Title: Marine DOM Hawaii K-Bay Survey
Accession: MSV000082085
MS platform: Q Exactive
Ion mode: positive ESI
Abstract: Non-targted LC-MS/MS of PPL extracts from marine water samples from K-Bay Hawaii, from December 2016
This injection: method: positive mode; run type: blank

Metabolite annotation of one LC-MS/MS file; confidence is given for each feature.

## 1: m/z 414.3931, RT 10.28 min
above 25% of base peak: 119.086 [C9H11+]; 414.394 [C25H52NO3+ precursor]. 5-25%: 228.232 [C14H30NO+]; 274.236 [C15H32NO3+]; 342.373 [C22H48NO+ (loss of C3H4O2)]. below 5%: 90.977; 95.085 [C7H11+]; 167.808; 184.888; 202.216 [C12H28NO+]; 274.792; 277.964; 343.376; 396.421.
-> Ion formula C25H52NO3+; adduct and structure open. Confidence 0.96.

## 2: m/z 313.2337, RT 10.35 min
above 25% of base peak: 313.234 [C16H34NaO4+ precursor]. below 5%: 95.086 [C7H11+]; 109.101 [C8H13+]; 272.150.
-> Likely formula C16H34O4 ([M+Na]+, ion C16H34NaO4+). Class: Organooxygen compounds. This ion alone may not settle the call. Confidence 0.93.

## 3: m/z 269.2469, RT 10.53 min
above 25% of base peak: 83.086 [C6H11+]; 95.085 [C7H11+]; 109.101 [C8H13+]; 123.117 [C9H15+]; 137.132 [C10H17+]; 149.133. 5-25%: 81.070 [C6H9+]; 85.065 [C5H9O+]; 85.101 [C6H13+]; 90.977; 97.101 [C7H13+]; 107.085 [C8H11+]; 111.117 [C8H15+]; 121.101 [C9H13+]; 124.120; 127.112 [C8H15O+]; 135.117 [C10H15+]; 163.148; 184.889; 191.179 [C14H23+ (loss of C3H10O2)]; 228.233; 233.227 [C17H29+ (loss of 2 H2O)].
-> Likely formula C17H32O2 ([M+H]+, ion C17H33O2+). Confidence 0.83.
Candidates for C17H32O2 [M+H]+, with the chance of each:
CC(O)CC1C(C)(O)CCC2C(C)(C)CCCC21C: 0.16
other: 0.84

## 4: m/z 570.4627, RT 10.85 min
above 25% of base peak: 89.060 [C4H9O2+]; 133.086 [C6H13O3+]. 5-25%: 85.101 [C6H13+]; 90.063; 117.091 [C6H13O2+]; 162.998; 177.112 [C8H17O4+]; 371.227 [C16H35O9+]; 553.434 [C29H61O9+ (loss of NH3)]. below 5%: 83.086; 87.044 [C4H7O2+]; 99.117 [C7H15+]; 113.132; 134.089; 205.106; 221.138; 230.985; 243.232; 283.174; 298.972; 447.347; 554.435.
-> Likely formula C29H60O9 ([M+NH4]+, ion C29H64NO9+). Class: Organooxygen compounds. Confidence 0.93.
Candidates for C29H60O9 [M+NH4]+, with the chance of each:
CCCCCCCCCCCC(C)OCCOCCOCCOCCOCCOCCOCCOCCO: 0.26
CCCCCCCCCCCCCOCCOCCOCCOCCOCCOCCOCCOCCO: 0.14
CCCCCCCCCCC(CC)OCCOCCOCCOCCOCCOCCOCCOCCO (in silico): 0.04
CCCCCCC(CCCCCC)OCCOCCOCCOCCOCCOCCOCCOCCO (in silico): 0.03
other: 0.53

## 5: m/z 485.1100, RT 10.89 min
above 25% of base peak: 485.113 [C23H21F3N2NaO3S+ precursor]. 5-25%: 89.060. below 5%: 80.891; 101.060 [C5H9O2+]; 112.058 [C3H8F2NO+]; 133.086; 182.802; 197.813; 348.851.
-> Ion formula C23H21F3N2NaO3S+; adduct and structure open. This ion alone may not settle the call. Confidence 0.91.

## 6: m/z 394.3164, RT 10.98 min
above 25% of base peak: 89.060 [C4H9O2+]; 133.086 [C6H13O3+]; 195.123 [C8H19O5+]. 5-25%: 85.101 [C6H13+]; 90.063; 107.070 [C4H11O3+]; 151.097 [C6H15O4+]; 177.112 [C8H17O4+]; 196.126; 377.327; 378.330. below 5%: 90.977; 99.117; 134.089; 349.295.
-> Likely formula C20H40O6 ([M+NH4]+, ion C20H44NO6+). Class: Carboxylic acids and derivatives. Confidence 0.91.
Candidates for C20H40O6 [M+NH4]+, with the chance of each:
CCCCCCCCCCCOCCOCCOCCOCCOC=O (in silico): 0.11
CCCCCCCCC=COCCOCCOCCOCCOCCO (in silico): 0.03
other: 0.86

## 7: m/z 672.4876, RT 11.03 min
above 25% of base peak: 87.044 [C4H7O2+]; 89.060 [C4H9O2+]. 5-25%: 85.101 [C6H13+]; 133.086 [C6H13O3+]; 265.962; 672.490 [C33H70NO12+ precursor]. below 5%: 97.101 [C7H13+]; 117.091; 158.964; 177.113 [C8H17O4+]; 191.960; 205.108 [C9H17O5+]; 215.199; 226.951; 279.849; 438.678; 564.335.
-> Likely formula C33H66O12 ([M+NH4]+, ion C33H70NO12+). Confidence 0.97.
Candidates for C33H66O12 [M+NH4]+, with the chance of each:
CCCCCCCCCCCCOCCOCCOCCOCCOCCOCCOCCOCCOCCOCCC(=O)O: 0.15
CCCCCCCCCCCCOCCOCCOCCOCCOCCOCCOCCOCCOCCOCC(=O)OC: 0.09
CCCCCCCCCCCOCCOCCOCCOCCOCCOCCOCCOCCOCCOCCC(=O)OC (in silico): 0.07
other: 0.69

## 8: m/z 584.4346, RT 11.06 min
above 25% of base peak: 85.101 [C6H13+]; 89.060 [C4H9O2+]; 133.086 [C6H13O3+]. 5-25%: 87.044 [C4H7O2+]; 90.977; 97.101 [C7H13+]; 117.091 [C6H13O2+]; 177.113 [C8H17O4+]; 205.107 [C9H17O5+]; 226.952; 257.247 [C16H33O2+]; 371.226; 539.417; 584.440 [C29H62NO10+ precursor]. below 5%: 90.063; 99.117 [C7H15+]; 117.054 [C5H9O3+]; 158.964; 169.196 [C12H25+]; 221.138 [C10H21O5+]; 301.273 [C18H37O3+]; 447.342.
-> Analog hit: Polidocanol | CCCCCCCCCCCCOCCOCCOCCOCCOCCOCCOCCOCCOCCO | [M+NH4]+ | delta -16.0313 | -CH4. That gives C29H58O10 ([M+NH4]+). The formula is firmer than the structure.

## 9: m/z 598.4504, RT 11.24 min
above 25% of base peak: 85.101 [C6H13+]; 89.060; 90.977; 133.086; 158.964; 226.952. 5-25%: 105.000 [C3H5O2S+]; 177.112; 205.107 [C9H17O5+]; 271.263 [C17H35O2+]; 371.227; 447.347; 553.430 [C31H62NaO4S+ (loss of CH3NO)]; 598.449 [C32H65NNaO5S+ precursor]. below 5%: 87.044 [C4H7O2+]; 97.101; 99.117; 117.091 [C6H13O2+]; 134.089; 161.080; 183.211; 221.138.
-> Ion formula C32H65NNaO5S+; adduct and structure open. This ion alone may not settle the call. Confidence 0.94.

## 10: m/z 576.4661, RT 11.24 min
above 25% of base peak: 105.000 [C3H5O2S+]. 5-25%: 85.101 [C6H13+]; 87.044 [C4H7O2+]; 97.101 [C7H13+]; 111.117 [C8H15+]; 123.011 [C3H7O3S+]; 273.188 [C15H29O2S+]; 345.211; 531.406 [C30H59O5S+ (loss of C2H7N)]. below 5%: 77.006; 90.977; 129.987; 291.199; 304.977; 346.211; 372.164; 532.412.
-> Likely formula C32H62O5S ([M+NH4]+, ion C32H66NO5S+). Class: Carboxylic acids and derivatives. Confidence 0.92.

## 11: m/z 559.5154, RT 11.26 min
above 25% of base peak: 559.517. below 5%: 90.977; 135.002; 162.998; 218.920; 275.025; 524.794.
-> No annotation.

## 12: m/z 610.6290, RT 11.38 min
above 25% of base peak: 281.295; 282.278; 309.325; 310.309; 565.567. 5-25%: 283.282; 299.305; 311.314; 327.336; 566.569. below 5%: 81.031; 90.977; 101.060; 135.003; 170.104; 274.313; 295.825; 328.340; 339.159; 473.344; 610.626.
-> No annotation.

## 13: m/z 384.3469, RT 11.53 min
above 25% of base peak: 83.086 [C6H11+]; 97.101 [C7H13+]; 321.315 [C22H41O+ (loss of CH5NO2)]; 338.341 [C22H44NO+ (loss of CH2O2)]; 339.346. 5-25%: 81.070 [C6H9+]; 85.101 [C6H13+]; 95.086 [C7H11+]; 100.076 [C5H10NO+]; 107.967; 109.101 [C8H13+]; 111.080 [C7H11O+]; 111.117 [C8H15+]; 114.092 [C6H12NO+]; 123.117 [C9H15+]; 125.096 [C8H13O+]; 135.117 [C10H15+]; 149.133 [C11H17+]; 163.149 [C12H19+]; 303.305 [C22H39+ (loss of CH7NO3)]; 304.308; 322.318.
-> Likely formula C23H45NO3 ([M+H]+, ion C23H46NO3+). Confidence 0.96.
Candidates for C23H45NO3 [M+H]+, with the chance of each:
23-amino-23-oxotricosanoic acid, NC(=O)CCCCCCCCCCCCCCCCCCCCCC(=O)O: 0.09
2-amino-8-oxotricosanoic acid, CCCCCCCCCCCCCCCC(=O)CCCCCC(N)C(=O)O: 0.05
other: 0.86
